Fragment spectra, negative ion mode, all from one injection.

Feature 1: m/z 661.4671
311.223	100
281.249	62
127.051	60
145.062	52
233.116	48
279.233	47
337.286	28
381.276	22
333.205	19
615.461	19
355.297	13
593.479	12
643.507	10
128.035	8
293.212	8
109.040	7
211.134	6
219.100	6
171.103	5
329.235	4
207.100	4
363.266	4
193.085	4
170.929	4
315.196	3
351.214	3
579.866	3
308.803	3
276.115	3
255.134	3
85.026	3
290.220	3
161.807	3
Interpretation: Ion formula C37H66NaO8-; adduct and structure open. Likely class: Fatty Acyls. This ion alone may not settle the call. Elutes at 9.2 min. CE 30.
Peak assignments: 171.103 C9H15O3- | 207.100 C10H16NaO3- | 211.134 C12H19O3- | 219.100 C11H16NaO3- | 233.116 C12H18NaO3- | 279.233 C18H31O2- | 281.249 C18H33O2- | 293.212 C18H29O3- | 311.223 C18H31O4- | 329.235 C18H33O5- | 333.205 C18H30NaO4- | 355.297 C23H40NaO- | 381.276 C24H38NaO2- | 615.461 C36H64NaO6- (CH2O2 lost)

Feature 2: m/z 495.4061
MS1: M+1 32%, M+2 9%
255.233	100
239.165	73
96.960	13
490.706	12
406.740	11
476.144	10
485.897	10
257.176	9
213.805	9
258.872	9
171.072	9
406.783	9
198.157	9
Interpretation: Ion formula C30H55O5-; adduct and structure open. Elutes at 9.1 min. CE 30.
Peak assignments: 239.165 C14H23O3- | 255.233 C16H31O2- | 257.176 C14H25O4-

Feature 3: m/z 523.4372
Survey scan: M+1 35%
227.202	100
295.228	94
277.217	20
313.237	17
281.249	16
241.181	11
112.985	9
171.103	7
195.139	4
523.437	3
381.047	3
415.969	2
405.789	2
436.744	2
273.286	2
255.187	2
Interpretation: Tentative composition C32H59O5-. Elutes at 9.2 min. CE 30.
Peak assignments: 171.103 C9H15O3- | 195.139 C12H19O2- | 227.202 C14H27O2- | 241.181 C14H25O3- | 277.217 C18H29O2- | 281.249 C18H33O2- | 295.228 C18H31O3- | 313.237 C18H33O4- | 523.437 C32H59O5- (precursor)

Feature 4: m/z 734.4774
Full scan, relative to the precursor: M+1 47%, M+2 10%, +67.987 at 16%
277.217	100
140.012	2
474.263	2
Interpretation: Head-group and chain ions give phosphatidylethanolamine: PE 18:3_18:3, C41H70NO8P, [M-H]-. Chain lengths come from the fragments; sn-positions and double-bond positions are open. Elutes at 9.2 min. CE 30.
Peak assignments: 277.217 C18H29O2-

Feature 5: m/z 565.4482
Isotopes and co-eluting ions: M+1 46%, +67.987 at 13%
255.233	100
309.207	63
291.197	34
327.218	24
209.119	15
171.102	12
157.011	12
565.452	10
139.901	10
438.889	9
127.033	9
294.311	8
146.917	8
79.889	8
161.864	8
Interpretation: Ion formula C34H61O6-; adduct and structure open. Likely class: Fatty Acyls. Elutes at 9.1 min. CE 30.
Peak assignments: 171.102 C9H15O3- | 209.119 C12H17O3- | 255.233 C16H31O2- | 291.197 C18H27O3- | 309.207 C18H29O4- | 327.218 C18H31O5- | 565.452 C34H61O6- (precursor)

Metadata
Organism: Helicoverpa armigera
Mass spectrometer: Thermo Fusion Tribrid Orbitrap
This injection: medium: artificial diet; treatment: artificial diet (control); time: mid response (12-24 h); method: negative mode; material: whole larvae; chromatography: Reversed phase; ACQUITY UPLC HSS T3 (100 x 2.1mm,1.8um)
Project: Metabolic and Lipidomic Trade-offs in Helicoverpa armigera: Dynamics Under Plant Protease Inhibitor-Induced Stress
